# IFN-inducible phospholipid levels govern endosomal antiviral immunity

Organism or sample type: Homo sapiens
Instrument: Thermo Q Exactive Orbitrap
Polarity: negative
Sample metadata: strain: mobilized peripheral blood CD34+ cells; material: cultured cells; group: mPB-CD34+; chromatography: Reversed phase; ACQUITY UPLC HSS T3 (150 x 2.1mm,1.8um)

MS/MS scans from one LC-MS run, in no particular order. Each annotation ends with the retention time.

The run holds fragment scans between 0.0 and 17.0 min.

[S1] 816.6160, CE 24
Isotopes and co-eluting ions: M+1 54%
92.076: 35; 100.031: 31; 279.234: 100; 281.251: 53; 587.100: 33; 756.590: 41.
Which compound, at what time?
Ion C45H87NO9P-, likely [M+HCOO]- of C44H86NO7P; structure open. Likely class: Glycerophospholipids. Confidence 0.92. Eluted at 535 s.
Peak formulas, by exact mass: 279.234 C18H31O2-

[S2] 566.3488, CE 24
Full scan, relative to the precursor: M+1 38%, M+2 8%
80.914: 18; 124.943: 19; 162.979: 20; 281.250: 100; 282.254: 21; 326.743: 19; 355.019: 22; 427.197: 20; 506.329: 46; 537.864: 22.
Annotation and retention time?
Level 3: LPC 18:1 | C26H52NO7P | [M+HCOO]-. Eluted at 472 s.
Peak formulas, by exact mass: 281.250 C18H33O2-

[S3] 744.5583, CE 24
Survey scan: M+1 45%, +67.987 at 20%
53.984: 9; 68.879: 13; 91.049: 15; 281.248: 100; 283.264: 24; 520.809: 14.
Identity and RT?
[M-H]- of PE 36:1, C41H80NO8P. Confidence 0.91. Eluted at 422 s.
Peak formulas, by exact mass: 281.248 C18H33O2-; 283.264 C18H35O2-

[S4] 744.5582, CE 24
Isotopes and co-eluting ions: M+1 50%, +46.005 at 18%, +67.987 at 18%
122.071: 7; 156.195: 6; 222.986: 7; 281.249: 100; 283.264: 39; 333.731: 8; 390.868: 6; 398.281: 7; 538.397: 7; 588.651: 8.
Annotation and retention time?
[M-H]- of PE 36:1, C41H80NO8P. Confidence 0.91. Eluted at 541 s.
Peak formulas, by exact mass: 281.249 C18H33O2-; 283.264 C18H35O2-

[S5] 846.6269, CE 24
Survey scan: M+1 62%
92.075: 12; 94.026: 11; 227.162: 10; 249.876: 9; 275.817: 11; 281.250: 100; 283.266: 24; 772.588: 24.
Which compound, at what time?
Lipid: PC 18:0_18:1 (C44H86NO8P, [M+CH3COO]-). Eluted at 490 s.
Peak formulas, by exact mass: 281.250 C18H33O2-; 772.588 C43H83NO8P- (C3H6O2 lost)

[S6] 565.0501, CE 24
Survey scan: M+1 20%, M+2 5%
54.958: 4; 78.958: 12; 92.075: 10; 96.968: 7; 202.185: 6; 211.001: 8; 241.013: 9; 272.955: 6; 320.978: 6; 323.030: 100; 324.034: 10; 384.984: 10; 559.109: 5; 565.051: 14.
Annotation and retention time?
Level 2: Uridine diphosphate glucose | C15H24N2O17P2 | [M-H]- | O(P(=O)(O)OCC1OC(n2ccc(=O)[nH]c2=O)C(O)C1O)P(=O)(O)OC1OC(CO)C(O)C(O)C1O Regioisomers cannot be ruled out by MS2. Compound class: Nucleosides, nucleotides, and analogues / Pyrimidine nucleotides. Eluted at 53 s.
Peak formulas, by exact mass: 241.013 C6H10O8P-; 323.030 C9H12N2O9P-; 384.984 C9H11N2O11P2-; 565.051 C15H23N2O17P2- precursor

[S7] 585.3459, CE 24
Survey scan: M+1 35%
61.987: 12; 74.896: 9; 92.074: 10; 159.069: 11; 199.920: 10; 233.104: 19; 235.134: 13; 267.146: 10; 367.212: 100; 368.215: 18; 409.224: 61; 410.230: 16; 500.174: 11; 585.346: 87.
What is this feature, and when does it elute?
The ion is C34H49O8-. Likely class: Benzene and substituted derivatives. Confidence 1.00. Eluted at 408 s.
Peak formulas, by exact mass: 233.104 C10H17O6-; 235.134 C14H19O3-; 367.212 C20H31O6-; 409.224 C22H33O7-; 585.346 C34H49O8- precursor

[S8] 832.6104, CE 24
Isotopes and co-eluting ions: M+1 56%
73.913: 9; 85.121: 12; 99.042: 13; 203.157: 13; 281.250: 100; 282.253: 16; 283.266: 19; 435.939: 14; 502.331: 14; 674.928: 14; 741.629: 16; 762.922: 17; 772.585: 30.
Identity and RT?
PC 18:0_18:1, C44H86NO8P, [M+HCOO]-; phosphatidylcholine by its class-specific fragments. Eluted at 475 s.
Peak formulas, by exact mass: 281.250 C18H33O2-; 502.331 C26H49NO6P-; 772.585 C43H83NO8P- (C2H4O2 lost)

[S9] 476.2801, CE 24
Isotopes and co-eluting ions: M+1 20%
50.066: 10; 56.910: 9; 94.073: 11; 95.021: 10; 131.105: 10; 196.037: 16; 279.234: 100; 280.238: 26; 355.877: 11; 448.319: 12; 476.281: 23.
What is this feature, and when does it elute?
lysophosphatidylethanolamine; LPE 18:2; C23H44NO7P; [M-H]-. The chain is known only by its carbons and double bonds. Eluted at 427 s.
Peak formulas, by exact mass: 279.234 C18H31O2-; 476.281 C23H43NO7P- precursor
